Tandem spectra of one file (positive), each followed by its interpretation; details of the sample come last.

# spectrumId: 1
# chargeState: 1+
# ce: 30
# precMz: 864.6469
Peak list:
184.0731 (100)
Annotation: Ion C50H91NO8P+, likely [M+H]+ of C50H90NO8P; structure open. RT 965 s.
Peak formulas, by exact mass: 184.0731: C5H15NO4P+

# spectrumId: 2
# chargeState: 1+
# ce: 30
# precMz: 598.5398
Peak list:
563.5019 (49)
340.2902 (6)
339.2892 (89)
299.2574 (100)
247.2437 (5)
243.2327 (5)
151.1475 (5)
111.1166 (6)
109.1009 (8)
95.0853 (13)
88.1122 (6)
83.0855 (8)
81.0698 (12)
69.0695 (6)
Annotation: diacylglycerol; DG 15:0_18:1; C36H68O5; [M+NH4]+. RT 962 s.
Peak formulas, by exact mass: 69.0695: C5H9+; 81.0698: C6H9+; 83.0855: C6H11+; 88.1122: C5H14N+; 95.0853: C7H11+; 109.1009: C8H13+; 111.1166: C8H15+; 151.1475: C11H19+; 299.2574: C18H35O3+; 339.2892: C21H39O3+; 563.5019: C36H67O4+

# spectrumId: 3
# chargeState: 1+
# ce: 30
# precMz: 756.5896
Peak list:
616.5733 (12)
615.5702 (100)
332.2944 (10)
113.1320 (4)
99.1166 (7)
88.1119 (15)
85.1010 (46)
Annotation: Ion C43H83NO7P+, likely [M+H]+ of C43H82NO7P; structure open. Likely class: Glycerophospholipids. RT 968 s.
Peak formulas, by exact mass: 85.1010: C6H13+; 88.1119: C5H14N+; 99.1166: C7H15+; 113.1320: C8H17+; 332.2944: C22H38NO+; 615.5702: C41H75O3+

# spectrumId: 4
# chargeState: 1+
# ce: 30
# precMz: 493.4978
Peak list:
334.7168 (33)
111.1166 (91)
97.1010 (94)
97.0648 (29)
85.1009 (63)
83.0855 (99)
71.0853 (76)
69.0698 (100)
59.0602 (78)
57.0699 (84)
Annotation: Ion formula probably C33H65O2+. Another ion of the same compound would help confirm this. RT 963 s.
Peak formulas, by exact mass: 57.0699: C4H9+; 69.0698: C5H9+; 71.0853: C5H11+; 83.0855: C6H11+; 85.1009: C6H13+; 97.0648: C6H9O+; 97.1010: C7H13+; 111.1166: C8H15+

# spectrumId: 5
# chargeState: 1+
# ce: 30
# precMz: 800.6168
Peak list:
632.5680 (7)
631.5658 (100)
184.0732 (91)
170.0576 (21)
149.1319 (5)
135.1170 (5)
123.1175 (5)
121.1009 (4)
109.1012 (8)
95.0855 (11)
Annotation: The ion is C45H87NO8P+. Likely class: Glycerophospholipids. RT 968 s.
Peak formulas, by exact mass: 95.0855: C7H11+; 109.1012: C8H13+; 121.1009: C9H13+; 123.1175: C9H15+; 135.1170: C10H15+; 149.1319: C11H17+; 170.0576: C4H13NO4P+; 184.0732: C5H15NO4P+; 631.5658: C41H75O4+

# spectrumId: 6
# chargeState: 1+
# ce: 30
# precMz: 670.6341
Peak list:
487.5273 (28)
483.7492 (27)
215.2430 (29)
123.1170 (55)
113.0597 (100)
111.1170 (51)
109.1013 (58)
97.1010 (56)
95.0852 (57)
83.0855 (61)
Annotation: Ion C41H84NO5+, likely [M+NH4]+ of C41H80O5; structure open. RT 961 s.
Peak formulas, by exact mass: 83.0855: C6H11+; 95.0852: C7H11+; 97.1010: C7H13+; 109.1013: C8H13+; 111.1170: C8H15+; 113.0597: C6H9O2+; 123.1170: C9H15+
Chance of each structure for C41H80O5 [M+NH4]+: 15% CC(=O)CCCCCCCCCCCCCCCCCCCCCCCCCCCCCCCC(C)OC1OC(C)C(O)CC1O (in silico); 85% not listed

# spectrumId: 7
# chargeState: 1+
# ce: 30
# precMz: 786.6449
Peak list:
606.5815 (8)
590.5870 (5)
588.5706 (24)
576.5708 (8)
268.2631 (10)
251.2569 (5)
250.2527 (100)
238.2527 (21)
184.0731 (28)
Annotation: [M+H]+ of HexCer 39:1;O3, C45H87NO9. RT 964 s.
Peak formulas, by exact mass: 184.0731: C9H12O4+•; 238.2527: C16H32N+; 250.2527: C17H32N+; 268.2631: C17H34NO+; 576.5708: C38H74NO2+; 588.5706: C39H74NO2+; 590.5870: C39H76NO2+; 606.5815: C39H76NO3+

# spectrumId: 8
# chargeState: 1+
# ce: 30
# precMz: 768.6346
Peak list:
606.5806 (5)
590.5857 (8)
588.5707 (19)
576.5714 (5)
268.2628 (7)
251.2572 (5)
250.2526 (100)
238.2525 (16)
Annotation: Ion C45H86NO8+, likely [M+H]+ of C45H85NO8; structure open. RT 963 s.
Peak formulas, by exact mass: 238.2525: C16H32N+; 250.2526: C17H32N+; 268.2628: C17H34NO+; 576.5714: C38H74NO2+; 588.5707: C39H74NO2+; 590.5857: C39H76NO2+; 606.5806: C39H76NO3+

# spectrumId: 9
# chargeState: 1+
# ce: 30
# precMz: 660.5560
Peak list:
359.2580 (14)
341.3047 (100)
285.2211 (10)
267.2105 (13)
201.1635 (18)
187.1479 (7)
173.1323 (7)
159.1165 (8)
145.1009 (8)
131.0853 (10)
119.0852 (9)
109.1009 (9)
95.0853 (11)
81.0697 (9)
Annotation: Ion C41H74NO5+, likely [M+NH4]+ of C41H70O5; structure open. Likely class: Glycerolipids. RT 970 s.
Peak formulas, by exact mass: 81.0697: C6H9+; 95.0853: C7H11+; 109.1009: C8H13+; 119.0852: C9H11+; 131.0853: C10H11+; 145.1009: C11H13+; 159.1165: C12H15+; 173.1323: C13H17+; 187.1479: C14H19+; 201.1635: C15H21+; 267.2105: C20H27+; 285.2211: C20H29O+; 341.3047: C21H41O3+; 359.2580: C23H35O3+

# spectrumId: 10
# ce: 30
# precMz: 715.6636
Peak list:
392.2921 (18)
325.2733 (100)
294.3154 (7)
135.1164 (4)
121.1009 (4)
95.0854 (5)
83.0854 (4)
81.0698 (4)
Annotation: Unassigned. RT 970 s.

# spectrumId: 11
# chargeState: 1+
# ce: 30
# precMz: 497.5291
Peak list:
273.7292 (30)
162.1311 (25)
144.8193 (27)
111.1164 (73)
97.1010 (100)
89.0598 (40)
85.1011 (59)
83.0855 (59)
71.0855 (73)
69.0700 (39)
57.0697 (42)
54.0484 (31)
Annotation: Ion formula probably C33H69O2+. RT 966 s.
Peak formulas, by exact mass: 57.0697: C4H9+; 69.0700: C5H9+; 71.0855: C5H11+; 83.0855: C6H11+; 85.1011: C6H13+; 97.1010: C7H13+; 111.1164: C8H15+
Chance of each structure for C33H68O2 [M+H]+: 9% tritriacontane-1,33-diol, OCCCCCCCCCCCCCCCCCCCCCCCCCCCCCCCCCO; 5% CCCCCCCCCCCCCCCC(O)CCCCCCCCCCCCCCCCCO (in silico); 86% not listed

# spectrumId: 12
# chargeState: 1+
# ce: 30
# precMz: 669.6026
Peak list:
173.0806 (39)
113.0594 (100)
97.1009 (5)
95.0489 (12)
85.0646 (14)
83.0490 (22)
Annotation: Ion C41H81O6+, likely [M+H]+ of C41H80O6; structure open. RT 964 s.
Peak formulas, by exact mass: 83.0490: C5H7O+; 85.0646: C5H9O+; 95.0489: C6H7O+; 97.1009: C7H13+; 113.0594: C6H9O2+; 173.0806: C8H13O4+

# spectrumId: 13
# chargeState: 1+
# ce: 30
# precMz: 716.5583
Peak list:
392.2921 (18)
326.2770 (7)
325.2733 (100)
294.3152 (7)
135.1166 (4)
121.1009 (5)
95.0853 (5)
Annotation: The ion is C40H79NO7P+. RT 972 s.
Peak formulas, by exact mass: 95.0853: C7H11+; 121.1009: C9H13+; 135.1166: C10H15+; 294.3152: C20H40N+; 325.2733: C20H37O3+; 392.2921: C20H43NO4P+

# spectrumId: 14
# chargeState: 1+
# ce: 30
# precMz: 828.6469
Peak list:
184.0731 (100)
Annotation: Ion formula probably C47H91NO8P+. RT 962 s.
Peak formulas, by exact mass: 184.0731: C5H15NO4P+

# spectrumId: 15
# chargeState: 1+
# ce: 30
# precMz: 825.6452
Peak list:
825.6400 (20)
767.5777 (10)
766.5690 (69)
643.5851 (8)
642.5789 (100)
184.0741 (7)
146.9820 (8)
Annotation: [M+Na]+ of SM 40:1;O3, C45H91N2O7P. RT 966 s.
Peak formulas, by exact mass: 146.9820: C2H5NaO4P+; 766.5690: C42H82NNaO7P+; 825.6400: C45H91N2NaO7P+ precursor

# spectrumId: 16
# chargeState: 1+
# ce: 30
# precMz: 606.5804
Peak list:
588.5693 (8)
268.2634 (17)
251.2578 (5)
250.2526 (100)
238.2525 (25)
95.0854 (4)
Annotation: The ion is C39H76NO3+. RT 969 s.
Peak formulas, by exact mass: 95.0854: C7H11+; 238.2525: C16H32N+; 250.2526: C17H32N+; 268.2634: C17H34NO+; 588.5693: C39H74NO2+

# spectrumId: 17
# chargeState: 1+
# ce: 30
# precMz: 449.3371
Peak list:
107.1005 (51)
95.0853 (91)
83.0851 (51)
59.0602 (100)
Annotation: The ion is C26H45N2O4+. RT 965 s.
Peak formulas, by exact mass: 59.0602: C2H7N2+; 83.0851: C6H11+; 95.0853: C7H11+

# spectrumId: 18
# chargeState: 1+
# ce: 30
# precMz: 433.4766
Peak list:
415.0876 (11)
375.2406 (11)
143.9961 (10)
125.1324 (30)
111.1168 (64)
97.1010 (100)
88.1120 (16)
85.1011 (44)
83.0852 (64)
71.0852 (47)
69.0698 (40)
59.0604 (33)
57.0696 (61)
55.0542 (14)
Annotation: The ion is best explained as C31H61+. RT 963 s.
Peak formulas, by exact mass: 55.0542: C4H7+; 57.0696: C4H9+; 69.0698: C5H9+; 71.0852: C5H11+; 83.0852: C6H11+; 85.1011: C6H13+; 97.1010: C7H13+; 111.1168: C8H15+; 125.1324: C9H17+

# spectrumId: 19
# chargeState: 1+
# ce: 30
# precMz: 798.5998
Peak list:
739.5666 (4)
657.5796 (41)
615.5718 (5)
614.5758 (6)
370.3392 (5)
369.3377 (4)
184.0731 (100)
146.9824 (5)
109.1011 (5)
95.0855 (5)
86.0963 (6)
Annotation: The ion is C45H85NO8P+. RT 962 s.
Peak formulas, by exact mass: 86.0963: C5H12N+; 95.0855: C7H11+; 109.1011: C8H13+; 184.0731: C5H15NO4P+; 657.5796: C43H77O4+

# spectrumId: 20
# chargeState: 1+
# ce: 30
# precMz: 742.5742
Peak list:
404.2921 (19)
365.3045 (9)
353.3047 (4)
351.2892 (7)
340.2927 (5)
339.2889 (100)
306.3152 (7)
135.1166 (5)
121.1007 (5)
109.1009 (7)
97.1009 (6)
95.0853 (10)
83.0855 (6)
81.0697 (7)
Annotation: Ion formula probably C42H81NO7P+. RT 967 s.
Peak formulas, by exact mass: 81.0697: C6H9+; 83.0855: C6H11+; 95.0853: C7H11+; 97.1009: C7H13+; 109.1009: C8H13+; 121.1007: C9H13+; 135.1166: C10H15+; 306.3152: C21H40N+; 339.2889: C21H39O3+; 351.2892: C22H39O3+; 353.3047: C22H41O3+; 365.3045: C23H41O3+; 404.2921: C21H43NO4P+

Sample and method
Sample origin: Caenorhabditis elegans
Instrument: Thermo Orbitrap ID-X Tribrid
Sample: genotype: wild type; time: day 1 adult; method: positive mode lipidomics, C18; material: whole worms (day 1 adults); medium: NGM plates with OP50, 51 mM NaCl; sample source: C.Elegans tissue
Dataset: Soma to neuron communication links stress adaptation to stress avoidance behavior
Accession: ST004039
